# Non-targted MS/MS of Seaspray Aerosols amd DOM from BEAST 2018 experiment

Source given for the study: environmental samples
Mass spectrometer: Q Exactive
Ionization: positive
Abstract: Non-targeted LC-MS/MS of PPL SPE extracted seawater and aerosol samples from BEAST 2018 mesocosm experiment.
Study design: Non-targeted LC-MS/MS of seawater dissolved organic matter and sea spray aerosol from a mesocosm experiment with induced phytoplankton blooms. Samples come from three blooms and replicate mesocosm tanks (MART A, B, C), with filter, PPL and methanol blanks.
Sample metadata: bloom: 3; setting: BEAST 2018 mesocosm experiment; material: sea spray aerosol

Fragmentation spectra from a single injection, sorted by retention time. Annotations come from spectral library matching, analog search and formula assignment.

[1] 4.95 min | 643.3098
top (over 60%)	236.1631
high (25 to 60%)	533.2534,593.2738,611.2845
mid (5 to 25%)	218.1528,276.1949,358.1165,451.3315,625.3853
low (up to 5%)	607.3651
Unassigned.

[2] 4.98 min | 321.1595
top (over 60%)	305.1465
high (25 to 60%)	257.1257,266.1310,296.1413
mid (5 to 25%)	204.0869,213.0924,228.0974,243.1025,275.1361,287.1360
No confident match or formula.

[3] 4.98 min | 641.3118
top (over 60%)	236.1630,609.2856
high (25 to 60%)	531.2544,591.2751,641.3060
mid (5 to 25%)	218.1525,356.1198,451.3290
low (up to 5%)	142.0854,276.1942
Unassigned.

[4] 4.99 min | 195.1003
top (over 60%)	177.0899 [C11H13O2+ (loss of H2O)],195.1006 [C11H15O3+ precursor]
high (25 to 60%)	135.0795 [C9H11O+ (loss of C2H4O2)],149.0952 [C10H13O+ (loss of CH2O2)]
mid (5 to 25%)	93.0683,107.0848 [C8H11+ (loss of C3H4O3)],109.0641 [C7H9O+ (loss of C4H6O2)],109.9580,121.1004 [C9H13+ (loss of C2H2O3)],151.1107 [C10H15O+ (loss of CO2)]
Likely formula C11H14O3 ([M+H]+, ion C11H15O3+).
Chance of each structure for C11H14O3 [M+H]+: Dehydrololiolide, (R)-, CC1(C)CC(=O)CC2(C)OC(=O)C=C12 (27%) | none of these (73%)

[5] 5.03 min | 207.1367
top (over 60%)	89.0591
mid (5 to 25%)	83.0850 [C6H11+ (loss of C7H8O2)],101.0953 [C6H13O+ (loss of C7H6O)],133.0849,151.0954
low (up to 5%)	107.0695,145.1212
The ion is C13H19O2+.

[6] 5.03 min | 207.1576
top (over 60%)	89.0591 [C4H9O2+ (loss of C6H14O2)]
mid (5 to 25%)	83.0851 [C6H11+ (loss of C4H12O4)],101.0954 [C6H13O+ (loss of C4H10O3)],133.0849 [C6H13O3+ (loss of C4H10O)],151.0954 [C6H15O4+ (loss of C4H8)]
low (up to 5%)	107.0695,145.1212
The ion is C10H23O4+. Class: Organooxygen compounds.

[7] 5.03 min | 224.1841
top (over 60%)	89.0591 [C4H9O2+ (*CCOCCO)]
high (25 to 60%)	133.0850,151.0955 [C6H15O4+ (*OCCOCCOCCO)],207.1577 [C10H23O4+ (loss of NH3)]
mid (5 to 25%)	83.0851 [C6H11+ (loss of C4H15NO4)],101.0954 [C6H13O+ (*CCOCCCC)],145.1213 [C8H17O2+ (*CCOCCOCCCC)]
low (up to 5%)	107.0695 [C4H11O3+ (*OCCOCCO)]
C10H22O4, seen as [M+NH4]+; assigned to Triethylene glycol monobutyl ether, CCCCOCCOCCOCCO.
Chance of each structure for C10H22O4 [M+NH4]+: Triethylene glycol monobutyl ether, CCCCOCCOCCOCCO (96%) | none of these (4%)

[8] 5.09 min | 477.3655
top (over 60%)	477.3655 [C28H49N2O4+ precursor]
high (25 to 60%)	459.3551 [C28H47N2O3+ (loss of H2O)]
mid (5 to 25%)	119.0847 [C9H11+],246.2200 [C17H28N+],264.2304 [C17H30NO+],382.3080 [C26H40NO+ (loss of C2H9NO3)],441.3446 [C28H45N2O2+ (loss of 2 H2O)]
low (up to 5%)	136.1112,140.1059 [C8H14NO+],423.3343
Likely formula C28H48N2O4 ([M+H]+, ion C28H49N2O4+).

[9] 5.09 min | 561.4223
top (over 60%)	561.4227 [C33H57N2O5+ precursor]
mid (5 to 25%)	246.2202 [C17H28N+],264.2305 [C17H30NO+],526.3857 [C33H52NO4+ (loss of H2O + NH3)],543.4120 [C33H55N2O4+ (loss of H2O)]
low (up to 5%)	96.0801 [C6H10N+],140.1059 [C8H14NO+],508.3755 [C33H50NO3+ (loss of 2 H2O + NH3)],525.4011 [C33H53N2O3+ (loss of 2 H2O)],544.3969 [C33H54NO5+ (loss of NH3)]
The ion is C33H57N2O5+.

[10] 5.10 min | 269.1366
top (over 60%)	87.0435 [C4H7O2+ (loss of C10H14O3)]
high (25 to 60%)	163.0743 [C10H11O2+ (loss of C4H10O3)]
mid (5 to 25%)	89.0591 [C4H9O2+ (loss of C10H12O3)],93.0693 [C7H9+ (loss of C7H12O5)],121.0640 [C8H9O+ (loss of C6H12O4)],135.0795 [C9H11O+ (loss of C5H10O4)],137.0588 [C8H9O2+ (loss of C6H12O3)],181.0849 [C10H13O3+ (loss of C4H8O2)],269.1356 [C14H21O5+ precursor]
low (up to 5%)	165.0900 [C10H13O2+ (loss of C4H8O3)]
The ion is C14H21O5+.

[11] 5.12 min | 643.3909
top (over 60%)	135.0797 [C9H11O+],607.3708 [C36H51N2O6+ (loss of 2 H2O)],625.3813 [C36H53N2O7+ (loss of H2O)],643.3943 [C36H55N2O8+ precursor]
high (25 to 60%)	110.0957 [C7H12N+],589.3631
mid (5 to 25%)	82.0647 [C5H8N+],107.0848 [C8H11+],109.1006 [C8H13+],236.1632 [C14H22NO2+]
Likely formula C36H54N2O8 ([M+H]+, ion C36H55N2O8+).

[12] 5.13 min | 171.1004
top (over 60%)	97.1005 [C7H13+ (loss of C2H2O3)]
high (25 to 60%)	83.0851 [C6H11+ (loss of C3H4O3)],125.0952 [C8H13O+ (loss of CH2O2)]
mid (5 to 25%)	79.0539 [C6H7+ (loss of C3H8O3)],81.0695 [C6H9+ (loss of C3H6O3)],83.0487 [C5H7O+ (loss of C4H8O2)],107.0848 [C8H11+ (loss of CH2O2 + H2O)]
low (up to 5%)	93.0693 [C7H9+ (loss of C2H6O3)],111.0796,135.0794
The ion is C9H15O3+.

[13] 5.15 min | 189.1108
top (over 60%)	97.1005 [C7H13+ (loss of C2H4O4)],125.0952 [C8H13O+ (loss of CH2O2 + H2O)]
high (25 to 60%)	83.0851 [C6H11+ (loss of C3H6O4)],189.1107 [C9H17O4+ precursor]
mid (5 to 25%)	79.0538 [C6H7+ (loss of C3H10O4)],81.0695 [C6H9+ (loss of C3H8O4)],107.0847 [C8H11+ (loss of CH6O4)],135.0794 [C9H11O+ (loss of 3 H2O)],153.0899 [C9H13O2+ (loss of 2 H2O)],171.1004 [C9H15O3+ (loss of H2O)]
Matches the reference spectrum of Azelaic acid. Formula C9H16O4, ion [M+H]+, structure O=C(O)CCCCCCCC(=O)O. Regioisomers cannot be ruled out by MS2. Class: Fatty Acyls.

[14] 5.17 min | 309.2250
top (over 60%)	117.0902 [C6H13O2+ (loss of C9H20O4)]
high (25 to 60%)	245.0681,263.0785
mid (5 to 25%)	84.0803,99.0797 [C6H11O+],167.1057 [C10H15O2+ (loss of C5H18O4)],175.1317 [C9H19O3+ (loss of C6H14O3)],227.0574,309.2286 [C15H33O6+ precursor]
low (up to 5%)	249.1470
Likely formula C15H32O6 ([M+H]+, ion C15H33O6+). Class: Organooxygen compounds.
Chance of each structure for C15H32O6 [M+H]+: OCCCOCCCOCCCOCCCOCCCO (9%) | PPG (5), CC(O)COC(C)COC(C)COC(C)COC(C)CO (6%) | none of these (85%)

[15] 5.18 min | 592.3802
top (over 60%)	140.1060 [C8H14NO+],592.3807 [C33H54NO8+ precursor]
mid (5 to 25%)	122.0956 [C8H12N+],574.3708 [C33H52NO7+ (loss of H2O)]
low (up to 5%)	89.0592
The ion is C33H54NO8+.

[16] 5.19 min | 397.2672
top (over 60%)	279.2413 [C17H31N2O+ (loss of C4H6O4)],397.2670 [C21H37N2O5+ precursor]
high (25 to 60%)	297.2516 [C17H33N2O2+ (loss of C4H4O3)]
mid (5 to 25%)	114.0906 [C6H12NO+],379.2568 [C21H35N2O4+ (loss of H2O)]
low (up to 5%)	98.0957 [C6H12N+],182.1528 [C11H20NO+],244.2043 [C17H26N+ (loss of C4H11NO5)],261.2311 [C17H29N2+ (loss of C4H8O5)],262.2151 [C17H28NO+ (loss of C4H9NO4)]
Tentative composition C21H37N2O5+.

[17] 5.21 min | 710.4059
top (over 60%)	656.3755 [C37H54NO9+ (loss of 3 H2O)],674.3865 [C37H56NO10+ (loss of 2 H2O)],692.3959 [C37H58NO11+ (loss of H2O)],710.4058 [C37H60NO12+ precursor]
high (25 to 60%)	93.0694 [C7H9+],94.0646 [C6H8N+],95.0485 [C6H7O+],139.0744 [C8H11O2+],147.1160 [C11H15+],175.1108 [C12H15O+]
The ion is C37H60NO12+.

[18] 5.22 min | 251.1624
top (over 60%)	167.1055 [C10H15O2+ (loss of C5H8O)]
mid (5 to 25%)	93.0693 [C7H9+ (loss of C8H14O3)],111.0433 [C6H7O2+ (loss of C9H16O)],121.1003 [C9H13+ (loss of C6H10O3)],149.0951 [C10H13O+ (loss of C5H10O2)],251.1622 [C15H23O3+ precursor]
low (up to 5%)	83.0487
Likely formula C15H22O3 ([M+H]+, ion C15H23O3+).

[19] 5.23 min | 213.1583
top (over 60%)	88.0751 [C4H10NO+ (loss of C7H11NO)]
high (25 to 60%)	213.1584 [C11H21N2O2+ precursor]
mid (5 to 25%)	114.0541 [C5H8NO2+ (loss of C6H13N)],131.0805 [C5H11N2O2+ (loss of C6H10)]
low (up to 5%)	83.0850 [C6H11+ (loss of C5H10N2O2)],149.1315
The ion is C11H21N2O2+. Class: Oxazinanes.

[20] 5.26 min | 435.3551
top (over 60%)	114.0906 [C6H12NO+],131.1170 [C6H15N2O+],435.3567 [C26H47N2O3+ precursor]
high (25 to 60%)	199.1791
mid (5 to 25%)	81.0695 [C6H9+],93.0693 [C7H9+],105.0693 [C8H9+],107.0848 [C8H11+],143.1170,417.3461 [C26H45N2O2+ (loss of H2O)]
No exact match. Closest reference: a known compound, CC(=O)NCCCCNC1CCC2(C)C(C1)CC(O)C1C2CCC2(C)C(C(C)CCC(=O)O)CCC12 ([M+H]+ 505.4000), shifted by -70.0419 (-C4H6O). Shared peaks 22, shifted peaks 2. So [M+H]+ of C26H46N2O3. The link is tentative.

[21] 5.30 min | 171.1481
top (over 60%)	89.0704 [C3H9N2O+ (loss of C6H10)],171.1480 [C9H19N2O+ precursor]
mid (5 to 25%)	83.0851 [C6H11+ (loss of C3H8N2O)]
Likely formula C9H18N2O ([M+H]+, ion C9H19N2O+).

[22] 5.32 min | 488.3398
top (over 60%)	89.0592 [C4H9O2+]
high (25 to 60%)	103.0747 [C5H11O2+],133.0851 [C6H13O3+],147.1006 [C7H15O3+]
mid (5 to 25%)	87.0436 [C4H7O2+],101.0592 [C5H9O2+],161.1162 [C8H17O3+],191.1265 [C9H19O4+],205.1420 [C10H21O4+],471.3141 [C22H47O10+ (loss of NH3)]
Likely formula C22H46O10 ([M+NH4]+, ion C22H50NO10+).
Chance of each structure for C22H46O10 [M+NH4]+: CCCOCCOCCOCCOCCOCCOCCOCCOCCOCCOC (28%) | COCCOCCOCCOCCOCCOCCOCCOCCOCCOC(C)C (11%) | none of these (61%)

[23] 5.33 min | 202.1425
top (over 60%)	170.1164 [C9H16NO2+ (loss of CH4O)]
high (25 to 60%)	97.1005 [C7H13+ (loss of C3H7NO3)],125.0952 [C8H13O+ (loss of C2H7NO2)]
mid (5 to 25%)	83.0851 [C6H11+ (loss of C4H9NO3)],107.0848 [C8H11+ (loss of C2H9NO3)],124.1112 [C8H14N+ (loss of C2H6O3)],135.0794 [C9H11O+ (loss of CH9NO2)],142.1217 [C8H16NO+ (loss of C2H4O2)],152.1059 [C9H14NO+ (loss of CH6O2)],153.0900 [C9H13O2+ (loss of CH7NO)]
The ion is C10H20NO3+.

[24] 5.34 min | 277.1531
top (over 60%)	277.1534 [C15H21N2O3+ precursor]
high (25 to 60%)	234.0985 [C12H14N2O3+•],246.1347 [C14H18N2O2+•]
mid (5 to 25%)	152.1060 [C9H14NO+ (loss of C6H7NO2)],217.0967 [C12H13N2O2+ (loss of C3H8O)],219.0750 [C11H11N2O3+ (loss of C4H10)],228.0999 [C14H14NO2+ (loss of CH7NO)],245.1270 [C14H17N2O2+ (loss of CH4O)],259.1317,260.1263 [C15H18NO3+ (loss of NH3)]
Tentative composition C15H21N2O3+.

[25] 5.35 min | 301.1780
top (over 60%)	301.1780 [C19H25O3+ precursor]
mid (5 to 25%)	95.0486 [C6H7O+],185.0948 [C13H13O+ (loss of C6H12O2)],241.1572 [C17H21O+ (loss of C2H4O2)],245.1156 [C15H17O3+ (loss of C4H8)],283.1676 [C19H23O2+ (loss of H2O)]
low (up to 5%)	157.1003 [C12H13+ (loss of C7H12O3)],159.1160 [C12H15+ (loss of C7H10O3)],199.1107 [C14H15O+ (loss of C5H10O2)],217.1211 [C14H17O2+ (loss of C5H8O)]
The ion is C19H25O3+.

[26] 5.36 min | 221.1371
top (over 60%)	103.0383 [C4H7O3+ (loss of C6H14O2)],103.0747 [C5H11O2+ (loss of C5H10O3)]
high (25 to 60%)	87.0436 [C4H7O2+ (loss of C6H14O3)]
mid (5 to 25%)	89.0592 [C4H9O2+ (loss of C6H12O3)],101.0954 [C6H13O+ (loss of C4H8O4)],107.0696 [C4H11O3+ (loss of C6H10O2)],119.0696 [C5H11O3+ (loss of C5H10O2)],137.0588 [C8H9O2+ (loss of C2H12O3)]
low (up to 5%)	83.0851 [C6H11+ (loss of C4H10O5)],161.0951
Likely formula C10H20O5 ([M+H]+, ion C10H21O5+).
Chance of each structure for C10H20O5 [M+H]+: 2-[2-(2-butoxyethoxy)ethoxy]acetic acid, CCCCOCCOCCOCC(=O)O (34%) | none of these (66%)

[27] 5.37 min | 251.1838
top (over 60%)	89.0592 [C4H9O2+ (*CCOCCO)]
high (25 to 60%)	133.0851 [C6H13O3+ (*CCOCCOCCO)]
mid (5 to 25%)	101.0954 [C6H13O+ (*CCOCCCC)],145.1214 [C8H17O2+ (*CCOCCOCCCC)],177.1110 [C8H17O4+ (*CCOCCOCCOCCO)],195.0639,195.1214 [C8H19O5+ (*OCCOCCOCCOCCO)],251.1838 [C12H27O5+ precursor]
low (up to 5%)	83.0851 [C6H11+ (loss of C6H16O5)],107.0696 [C4H11O3+ (*OCCOCCO)]
[M+H]+, C12H26O5, CCCCOCCOCCOCCOCCO, Tetraethyleneglycol monobutyl ether [level 2]

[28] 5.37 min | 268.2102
top (over 60%)	89.0591 [C4H9O2+ (*CCOCCO)],251.1837 [C12H27O5+ (loss of NH3)]
high (25 to 60%)	133.0850 [C6H13O3+ (*CCOCCOCCO)]
mid (5 to 25%)	101.0954 [C6H13O+ (*CCOCCCC)],107.0695 [C4H11O3+ (*OCCOCCO)],145.1213 [C8H17O2+ (*CCOCCOCCCC)],177.1109,195.1213 [C8H19O5+ (*OCCOCCOCCOCCO)]
low (up to 5%)	83.0851 [C6H11+ (loss of C6H19NO5)],151.0955
C12H26O5, seen as [M+NH4]+; assigned to Tetraethyleneglycol monobutyl ether, CCCCOCCOCCOCCOCCO. Class: Organooxygen compounds.
Chance of each structure for C12H26O5 [M+NH4]+: Tetraethyleneglycol monobutyl ether, CCCCOCCOCCOCCOCCO (92%) | none of these (8%)

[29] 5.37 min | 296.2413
top (over 60%)	251.1838 [C12H27O5+ (loss of C2H7N)]
high (25 to 60%)	89.0592 [C4H9O2+],251.1274
mid (5 to 25%)	101.0953 [C6H13O+ (loss of C8H21NO4)],133.0850 [C6H13O3+ (loss of C8H21NO2)],145.1214 [C8H17O2+ (loss of C6H17NO3)],177.1109,195.1215 [C8H19O5+ (loss of C6H15N)],296.2414 [C14H34NO5+ precursor]
low (up to 5%)	107.0696 [C4H11O3+ (loss of C10H23NO2)]
Likely formula C14H30O5 ([M+NH4]+, ion C14H34NO5+).
Chance of each structure for C14H30O5 [M+NH4]+: 1-[2-[2-[2-(2-ethoxyethoxy)ethoxy]ethoxy]ethoxy]butane, CCCCOCCOCCOCCOCCOCC (36%) | none of these (64%)

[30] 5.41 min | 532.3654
top (over 60%)	89.0592 [C4H9O2+]
high (25 to 60%)	103.0747 [C5H11O2+],133.0851 [C6H13O3+],147.1006 [C7H15O3+]
mid (5 to 25%)	87.0436 [C4H7O2+],101.0592 [C5H9O2+],177.1110 [C8H17O4+],182.1529 [C11H20NO+],191.1266 [C9H19O4+],205.1420 [C10H21O4+]
Likely formula C24H50O11 ([M+NH4]+, ion C24H54NO11+). Class: Organooxygen compounds.
Chance of each structure for C24H50O11 [M+NH4]+: COCCOCCOCCOCCOCCOCCOCCOCCOCCOCCOC(C)C (11%) | none of these (89%)

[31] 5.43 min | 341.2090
top (over 60%)	341.2092 [C22H29O3+ precursor]
mid (5 to 25%)	93.0693 [C7H9+],95.0485 [C6H7O+],105.0692 [C8H9+],119.0847 [C9H11+],121.0640 [C8H9O+],133.1003 [C10H13+],151.0744 [C9H11O2+ (loss of C13H18O)],157.1002 [C12H13+ (loss of C10H16O3)],161.0951 [C11H13O+ (loss of C11H16O2)]
The ion is C22H29O3+.

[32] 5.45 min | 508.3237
top (over 60%)	508.3236 [C28H46NO7+ precursor]
high (25 to 60%)	110.0957 [C7H12N+],490.3131 [C28H44NO6+ (loss of H2O)]
mid (5 to 25%)	434.3235 [C26H44NO4+ (loss of C2H2O3)],472.3025 [C28H42NO5+ (loss of 2 H2O)]
low (up to 5%)	81.0695,93.0693 [C7H9+],150.1268,416.3131 [C26H42NO3+ (loss of C2H4O4)],454.2922
The ion is C28H46NO7+.

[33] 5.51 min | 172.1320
top (over 60%)	109.1003 [C8H13+ (loss of CH5NO2)]
mid (5 to 25%)	95.0847 [C7H11+ (loss of C2H7NO2)],119.0845 [C9H11+ (loss of 2 H2O + NH3)],137.0949 [C9H13O+ (loss of H2O + NH3)],148.9758,155.1053 [C9H15O2+ (loss of NH3)]
low (up to 5%)	81.0694 [C6H9+ (loss of C3H9NO2)],83.0850 [C6H11+ (loss of C3H7NO2)],88.0386,172.1318 [C9H18NO2+ precursor]
Likely formula C9H14O2 ([M+NH4]+, ion C9H18NO2+).

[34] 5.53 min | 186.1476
top (over 60%)	95.0849 [C7H11+ (loss of C3H9NO2)],109.1005 [C8H13+ (loss of C2H7NO2)],137.0952 [C9H13O+ (loss of CH7NO)],186.1476 [C10H20NO2+ precursor]
high (25 to 60%)	119.0847 [C9H11+ (loss of CH9NO2)],154.1216 [C9H16NO+ (loss of CH4O)]
mid (5 to 25%)	91.0536 [C7H7+ (loss of C3H13NO2)],93.0693 [C7H9+ (loss of C3H11NO2)],134.0955 [C9H12N+ (loss of CH8O2)],138.0798
The ion is C10H20NO2+.

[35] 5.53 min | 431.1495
top (over 60%)	371.1288 [C15H24NaO9+ (loss of C2H4O2)],431.1494 [C17H28NaO11+ precursor]
mid (5 to 25%)	117.0537 [C5H9O3+]
low (up to 5%)	113.0589,173.0797,233.1003,311.1078
Likely formula C17H28O11 ([M+Na]+, ion C17H28NaO11+).
Chance of each structure for C17H28O11 [M+Na]+: CC(=O)OCC(COCC(CO)OCC(COC(C)=O)OC(C)=O)OC(C)=O (20%) | CC(=O)OCC(COCC(O)COCC(COC(C)=O)OC(C)=O)OC(C)=O (in silico) (13%) | CC(=O)OCC(COCC(CO)OC(C)=O)OCC(COC(C)=O)OC(C)=O (9%) | none of these (58%)

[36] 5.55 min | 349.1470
top (over 60%)	117.0538 [C5H9O3+]
mid (5 to 25%)	75.0438 [C3H7O2+],113.0589 [C6H9O2+],159.0643 [C7H11O4+ (loss of C8H14O5)],173.0798 [C8H13O4+ (loss of C7H12O5)],191.0900 [C8H15O5+ (loss of C7H10O4)],233.1004 [C10H17O6+ (loss of C5H8O3)]
low (up to 5%)	83.0488,131.0694 [C6H11O3+],131.1170
Tentative composition C15H25O9+.

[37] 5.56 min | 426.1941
top (over 60%)	117.0538 [C5H9O3+],159.0642 [C7H11O4+]
high (25 to 60%)	275.1106 [C12H19O7+ (loss of C5H13NO4)]
mid (5 to 25%)	96.0801,113.0589 [C6H9O2+],173.0797 [C8H13O4+],191.0900 [C8H15O5+],233.1005 [C10H17O6+ (loss of C7H15NO5)],349.1471 [C15H25O9+ (loss of C2H7NO2)],391.1572 [C17H27O10+ (loss of H2O + NH3)]
Likely formula C17H28O11 ([M+NH4]+, ion C17H32NO11+).

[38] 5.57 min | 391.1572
top (over 60%)	159.0642 [C7H11O4+]
mid (5 to 25%)	117.0538 [C5H9O3+],149.0224 [C8H5O3+],275.1107 [C12H19O7+ (loss of C5H8O3)]
Formula only (level 4): ion C17H27O10+; adduct uncertain.
